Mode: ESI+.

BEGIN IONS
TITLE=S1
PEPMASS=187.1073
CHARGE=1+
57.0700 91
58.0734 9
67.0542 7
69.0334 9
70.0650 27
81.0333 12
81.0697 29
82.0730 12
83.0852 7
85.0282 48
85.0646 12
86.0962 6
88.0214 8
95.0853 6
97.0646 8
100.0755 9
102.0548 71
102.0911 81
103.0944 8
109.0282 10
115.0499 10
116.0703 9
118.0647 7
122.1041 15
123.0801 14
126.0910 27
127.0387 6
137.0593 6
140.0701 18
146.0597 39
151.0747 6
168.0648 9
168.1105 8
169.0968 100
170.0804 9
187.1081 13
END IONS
Tentative composition C8H15N2O3+. (p = 0.76). Observed at 0.7 min.
Peak formulas, by exact mass: 57.0700: C4H9+; 67.0542: C5H7+; 69.0334: C4H5O+; 70.0650: C4H8N+; 81.0333: C5H5O+; 81.0697: C6H9+; 83.0852: C6H11+; 85.0282: C4H5O2+; 85.0646: C5H9O+; 86.0962: C5H12N+; 95.0853: C7H11+; 97.0646: C6H9O+; 100.0755: C5H10NO+; 102.0548: C4H8NO2+; 102.0911: C5H12NO+; 109.0282: C6H5O2+; 115.0499: C4H7N2O2+; 116.0703: C5H10NO2+; 126.0910: C7H12NO+; 127.0387: C6H7O3+; 140.0701: C7H10NO2+; 169.0968: C8H13N2O2+; 170.0804: C8H12NO3+; 187.1081: precursor

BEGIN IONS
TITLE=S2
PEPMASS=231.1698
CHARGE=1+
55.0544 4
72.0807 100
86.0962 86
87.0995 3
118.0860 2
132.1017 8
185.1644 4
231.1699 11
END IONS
[M+H]+ of ValylIsoleucine (C11H22N2O3); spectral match. CCC(C)C(NC(=O)C(N)C(C)C)C(=O)O Ambiguous: Leucylvaline (CC(C)CC(N)C(=O)NC(C(=O)O)C(C)C) fits too. Belongs to Organic acids and derivatives > Carboxylic acids and derivatives. Observed at 0.8 min.
Peak formulas, by exact mass: 55.0544: C4H7+; 72.0807: C4H10N+; 86.0962: C5H12N+; 132.1017: C6H14NO2+; 185.1644: C10H21N2O+; 231.1699: precursor

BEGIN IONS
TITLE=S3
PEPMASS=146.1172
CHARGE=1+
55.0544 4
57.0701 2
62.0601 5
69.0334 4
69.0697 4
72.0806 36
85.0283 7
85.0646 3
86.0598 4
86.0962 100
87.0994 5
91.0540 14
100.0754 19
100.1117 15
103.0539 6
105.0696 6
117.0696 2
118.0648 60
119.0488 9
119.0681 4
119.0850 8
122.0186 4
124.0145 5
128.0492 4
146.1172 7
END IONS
Composition C7H16NO2+; not identified further. (p = 0.99). Observed at 0.8 min.
Peak formulas, by exact mass: 55.0544: C4H7+; 62.0601: C2H8NO+; 69.0697: C5H9+; 72.0806: C4H10N+; 86.0598: C4H8NO+; 86.0962: C5H12N+; 100.0754: C5H10NO+; 100.1117: C6H14N+; 146.1172: precursor

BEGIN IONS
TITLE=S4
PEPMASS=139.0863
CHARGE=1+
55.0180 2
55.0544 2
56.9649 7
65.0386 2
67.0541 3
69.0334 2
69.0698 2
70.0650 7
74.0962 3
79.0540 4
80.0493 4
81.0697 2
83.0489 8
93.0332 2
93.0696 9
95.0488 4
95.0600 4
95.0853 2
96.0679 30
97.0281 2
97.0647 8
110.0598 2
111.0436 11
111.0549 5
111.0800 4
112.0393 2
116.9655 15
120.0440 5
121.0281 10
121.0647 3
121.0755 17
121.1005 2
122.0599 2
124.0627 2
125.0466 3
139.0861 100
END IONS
Composition C7H11N2O+; not identified further. (p = 0.93). Observed at 0.9 min.
Peak formulas, by exact mass: 55.0180: C3H3O+; 55.0544: C4H7+; 65.0386: C5H5+; 67.0541: C5H7+; 69.0334: C4H5O+; 69.0698: C5H9+; 70.0650: C4H8N+; 79.0540: C6H7+; 80.0493: C5H6N+; 81.0697: C6H9+; 83.0489: C5H7O+; 93.0332: C6H5O+; 95.0488: C6H7O+; 95.0600: C5H7N2+; 97.0647: C6H9O+; 110.0598: C6H8NO+; 111.0549: C5H7N2O+; 121.0755: C7H9N2+; 122.0599: C7H8NO+; 139.0861: precursor

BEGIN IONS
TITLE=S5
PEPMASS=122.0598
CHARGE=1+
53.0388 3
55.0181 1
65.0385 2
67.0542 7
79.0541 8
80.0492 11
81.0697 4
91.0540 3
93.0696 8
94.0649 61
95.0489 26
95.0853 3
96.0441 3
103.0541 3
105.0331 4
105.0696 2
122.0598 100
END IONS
Composition C7H8NO+; not identified further. (p = 1.00). Observed at 1.0 min.
Ranked candidates for C7H9NO2 [M+H-H2O]+: Gabaculine, NC1C=CC=C(C(=O)O)C1 (0.22); 4-[amino(hydroxy)methyl]phenol, NC(O)c1ccc(O)cc1 (0.10); not listed (0.68)
Peak formulas, by exact mass: 53.0388: C4H5+; 67.0542: C5H7+; 79.0541: C6H7+; 80.0492: C5H6N+; 94.0649: C6H8N+; 95.0489: C6H7O+; 96.0441: C5H6NO+; 105.0331: C7H5O+; 122.0598: precursor

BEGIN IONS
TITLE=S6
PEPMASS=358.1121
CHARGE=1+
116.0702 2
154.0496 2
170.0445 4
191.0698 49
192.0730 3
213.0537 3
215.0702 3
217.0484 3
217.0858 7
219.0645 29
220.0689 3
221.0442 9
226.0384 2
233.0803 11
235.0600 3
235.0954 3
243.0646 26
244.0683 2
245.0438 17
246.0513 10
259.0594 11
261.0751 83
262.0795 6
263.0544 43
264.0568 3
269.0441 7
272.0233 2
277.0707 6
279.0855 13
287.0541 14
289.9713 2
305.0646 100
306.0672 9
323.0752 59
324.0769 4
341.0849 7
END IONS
C15H20NO9+; most likely C15H16O9 as [M+NH4]+. No structure assigned. (p = 0.99). Observed at 1.2 min.
Peak formulas, by exact mass: 191.0698: C11H11O3+; 217.0858: C13H13O3+; 219.0645: C12H11O4+; 221.0442: C11H9O5+; 233.0803: C13H13O4+; 243.0646: C14H11O4+; 245.0438: C13H9O5+; 246.0513: C13H10O5+•; 259.0594: C14H11O5+; 261.0751: C14H13O5+; 263.0544: C13H11O6+; 269.0441: C15H9O5+; 277.0707: C14H13O6+; 279.0855: C14H15O6+; 287.0541: C15H11O6+; 305.0646: C15H13O7+; 323.0752: C15H15O8+; 341.0849: C15H17O9+

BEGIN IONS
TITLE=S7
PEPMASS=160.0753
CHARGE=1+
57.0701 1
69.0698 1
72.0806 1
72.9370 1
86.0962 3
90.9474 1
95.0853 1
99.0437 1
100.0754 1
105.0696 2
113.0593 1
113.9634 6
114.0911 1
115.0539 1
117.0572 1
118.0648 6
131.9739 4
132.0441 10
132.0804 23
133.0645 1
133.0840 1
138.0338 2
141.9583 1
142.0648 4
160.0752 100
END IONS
Composition C10H10NO+; not identified further. (p = 1.00). Observed at 1.8 min.
Peak formulas, by exact mass: 105.0696: C8H9+; 115.0539: C9H7+; 118.0648: C8H8N+; 132.0441: C8H6NO+; 132.0804: C9H10N+; 133.0645: C9H9O+; 142.0648: C10H8N+; 160.0752: precursor

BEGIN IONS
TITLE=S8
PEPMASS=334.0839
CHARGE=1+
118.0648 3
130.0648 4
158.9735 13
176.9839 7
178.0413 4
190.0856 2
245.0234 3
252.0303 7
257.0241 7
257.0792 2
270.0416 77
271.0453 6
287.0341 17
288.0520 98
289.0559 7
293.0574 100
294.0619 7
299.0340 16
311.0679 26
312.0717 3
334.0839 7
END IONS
No annotation. Observed at 1.8 min.

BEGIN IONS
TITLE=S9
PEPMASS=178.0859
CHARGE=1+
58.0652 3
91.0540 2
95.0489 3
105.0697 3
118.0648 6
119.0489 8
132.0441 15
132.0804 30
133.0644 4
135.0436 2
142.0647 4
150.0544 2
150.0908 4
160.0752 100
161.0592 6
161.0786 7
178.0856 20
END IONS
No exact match. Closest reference: N-Methylanthranilic Acid, CNc1ccccc1C(=O)O ([M+H]+ 152.0706), shifted by +26.0157 (+C2H2). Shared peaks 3, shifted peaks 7. Formula C10H11NO2, [M+H]+. Treat the relationship as a lead only. Observed at 1.9 min.
Peak formulas, by exact mass: 91.0540: C7H7+; 95.0489: C6H7O+; 105.0697: C8H9+; 132.0441: C8H6NO+; 132.0804: C9H10N+; 133.0644: C9H9O+; 142.0647: C10H8N+; 160.0752: C10H10NO+; 178.0856: precursor

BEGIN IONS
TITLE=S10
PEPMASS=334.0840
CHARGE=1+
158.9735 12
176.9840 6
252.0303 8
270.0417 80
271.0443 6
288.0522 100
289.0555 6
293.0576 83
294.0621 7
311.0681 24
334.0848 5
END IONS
Unassigned. Observed at 2.0 min.

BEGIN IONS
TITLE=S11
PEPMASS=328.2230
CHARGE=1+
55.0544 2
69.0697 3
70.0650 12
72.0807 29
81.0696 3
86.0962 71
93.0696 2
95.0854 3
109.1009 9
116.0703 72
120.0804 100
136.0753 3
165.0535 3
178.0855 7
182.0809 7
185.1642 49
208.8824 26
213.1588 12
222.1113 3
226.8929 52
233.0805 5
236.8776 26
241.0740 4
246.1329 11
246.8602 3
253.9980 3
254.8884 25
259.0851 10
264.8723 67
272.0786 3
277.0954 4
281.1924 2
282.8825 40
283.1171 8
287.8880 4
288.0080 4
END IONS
C16H30N3O4+; most likely C16H29N3O4 as [M+H]+. No structure assigned. (p = 0.99). Observed at 2.0 min.
Peak formulas, by exact mass: 70.0650: C4H8N+; 72.0807: C4H10N+; 86.0962: C5H12N+; 109.1009: C8H13+; 116.0703: C5H10NO2+; 120.0804: C8H10N+; 178.0855: C10H12NO2+; 182.0809: C9H12NO3+; 185.1642: C10H21N2O+; 213.1588: C11H21N2O2+

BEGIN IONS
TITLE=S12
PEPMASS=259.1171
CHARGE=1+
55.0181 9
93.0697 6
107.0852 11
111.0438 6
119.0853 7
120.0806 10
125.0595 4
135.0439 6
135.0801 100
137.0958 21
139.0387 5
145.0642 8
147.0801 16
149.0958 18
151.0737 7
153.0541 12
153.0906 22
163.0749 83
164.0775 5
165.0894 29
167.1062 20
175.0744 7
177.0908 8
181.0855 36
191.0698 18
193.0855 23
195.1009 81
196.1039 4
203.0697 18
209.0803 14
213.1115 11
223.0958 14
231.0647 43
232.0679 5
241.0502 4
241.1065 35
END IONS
C12H19O6+; most likely C12H18O6 as [M+H]+. No structure assigned. (p = 0.95). Observed at 2.0 min.
Peak formulas, by exact mass: 55.0181: C3H3O+; 93.0697: C7H9+; 107.0852: C8H11+; 111.0438: C6H7O2+; 119.0853: C9H11+; 125.0595: C7H9O2+; 135.0439: C8H7O2+; 135.0801: C9H11O+; 137.0958: C9H13O+; 139.0387: C7H7O3+; 145.0642: C10H9O+; 147.0801: C10H11O+; 149.0958: C10H13O+; 153.0541: C8H9O3+; 153.0906: C9H13O2+; 163.0749: C10H11O2+; 167.1062: C10H15O2+; 175.0744: C11H11O2+; 177.0908: C11H13O2+; 181.0855: C10H13O3+; 191.0698: C11H11O3+; 193.0855: C11H13O3+; 195.1009: C11H15O3+; 209.0803: C11H13O4+; 213.1115: C11H17O4+; 223.0958: C12H15O4+; 241.1065: C12H17O5+

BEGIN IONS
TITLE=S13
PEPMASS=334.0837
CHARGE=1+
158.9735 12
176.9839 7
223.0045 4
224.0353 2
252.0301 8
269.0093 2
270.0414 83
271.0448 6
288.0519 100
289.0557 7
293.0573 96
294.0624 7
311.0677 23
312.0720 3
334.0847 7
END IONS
Unassigned. Observed at 2.1 min.

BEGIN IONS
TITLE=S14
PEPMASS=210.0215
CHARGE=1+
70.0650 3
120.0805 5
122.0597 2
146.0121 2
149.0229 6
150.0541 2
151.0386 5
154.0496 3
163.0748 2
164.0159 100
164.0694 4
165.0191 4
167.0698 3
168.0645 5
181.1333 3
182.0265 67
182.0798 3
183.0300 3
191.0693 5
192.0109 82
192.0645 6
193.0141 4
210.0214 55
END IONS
C9H8NO3S+; most likely C9H7NO3S as [M+H]+. No structure assigned. (p = 0.79). Observed at 2.5 min.
Peak formulas, by exact mass: 149.0229: C8H5O3+; 151.0386: C8H7O3+; 164.0159: C8H6NOS+; 182.0265: C8H8NO2S+; 192.0109: C9H6NO2S+; 210.0214: precursor

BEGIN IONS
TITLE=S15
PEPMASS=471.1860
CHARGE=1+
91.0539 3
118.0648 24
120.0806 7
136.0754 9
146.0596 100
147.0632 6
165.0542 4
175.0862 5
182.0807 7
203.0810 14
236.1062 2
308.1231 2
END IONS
Composition C23H27N4O7+; not identified further. Class: Polypeptides. (p = 0.96). Observed at 2.6 min.
Peak formulas, by exact mass: 118.0648: C8H8N+; 120.0806: C8H10N+; 136.0754: C8H10NO+; 146.0596: C9H8NO+; 165.0542: C9H9O3+; 175.0862: C10H11N2O+; 182.0807: C9H12NO3+; 203.0810: C11H11N2O2+

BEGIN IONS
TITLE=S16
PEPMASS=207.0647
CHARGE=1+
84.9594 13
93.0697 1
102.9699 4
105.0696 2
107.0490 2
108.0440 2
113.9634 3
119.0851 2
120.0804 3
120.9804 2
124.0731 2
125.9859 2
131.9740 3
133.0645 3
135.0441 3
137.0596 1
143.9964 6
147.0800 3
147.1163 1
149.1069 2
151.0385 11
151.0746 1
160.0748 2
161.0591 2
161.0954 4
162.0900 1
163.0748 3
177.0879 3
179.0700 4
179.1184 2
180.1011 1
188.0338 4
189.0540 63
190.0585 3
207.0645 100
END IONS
Composition C11H11O4+; not identified further. (p = 0.98). Observed at 2.6 min.
Peak formulas, by exact mass: 133.0645: C9H9O+; 135.0441: C8H7O2+; 151.0385: C8H7O3+; 163.0748: C10H11O2+; 179.0700: C10H11O3+; 189.0540: C11H9O3+; 207.0645: precursor

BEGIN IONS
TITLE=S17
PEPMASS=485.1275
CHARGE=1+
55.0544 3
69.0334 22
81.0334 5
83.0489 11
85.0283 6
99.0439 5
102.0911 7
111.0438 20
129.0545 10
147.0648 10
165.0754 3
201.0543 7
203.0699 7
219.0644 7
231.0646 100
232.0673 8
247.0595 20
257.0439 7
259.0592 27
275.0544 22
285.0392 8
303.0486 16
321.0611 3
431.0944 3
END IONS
Composition C21H25O13+; not identified further. (p = 0.99). Observed at 2.7 min.
Peak formulas, by exact mass: 69.0334: C4H5O+; 81.0334: C5H5O+; 83.0489: C5H7O+; 85.0283: C4H5O2+; 99.0439: C5H7O2+; 111.0438: C6H7O2+; 129.0545: C6H9O3+; 147.0648: C6H11O4+; 201.0543: C12H9O3+; 203.0699: C12H11O3+; 219.0644: C12H11O4+; 231.0646: C13H11O4+; 247.0595: C13H11O5+; 257.0439: C14H9O5+; 259.0592: C14H11O5+; 275.0544: C14H11O6+; 303.0486: C15H11O7+

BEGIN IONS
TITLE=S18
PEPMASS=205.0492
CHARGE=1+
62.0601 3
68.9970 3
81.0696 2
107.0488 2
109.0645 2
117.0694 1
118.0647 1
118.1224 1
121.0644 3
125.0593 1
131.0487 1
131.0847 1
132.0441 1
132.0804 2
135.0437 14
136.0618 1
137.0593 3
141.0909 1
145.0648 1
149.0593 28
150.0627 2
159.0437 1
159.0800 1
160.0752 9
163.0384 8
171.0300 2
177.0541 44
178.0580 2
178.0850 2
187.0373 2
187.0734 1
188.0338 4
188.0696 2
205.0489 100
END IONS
Composition C11H9O4+; not identified further. (p = 1.00). Observed at 2.7 min.
Peak formulas, by exact mass: 68.9970: C3HO2+; 107.0488: C7H7O+; 121.0644: C8H9O+; 135.0437: C8H7O2+; 149.0593: C9H9O2+; 163.0384: C9H7O3+; 177.0541: C10H9O3+; 205.0489: precursor

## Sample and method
Organism or sample type: Alternaria
MS platform: Q Exactive
Sample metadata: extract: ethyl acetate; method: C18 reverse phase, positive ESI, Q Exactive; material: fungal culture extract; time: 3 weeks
Project: Chemical and Genetic Fungal Diversity
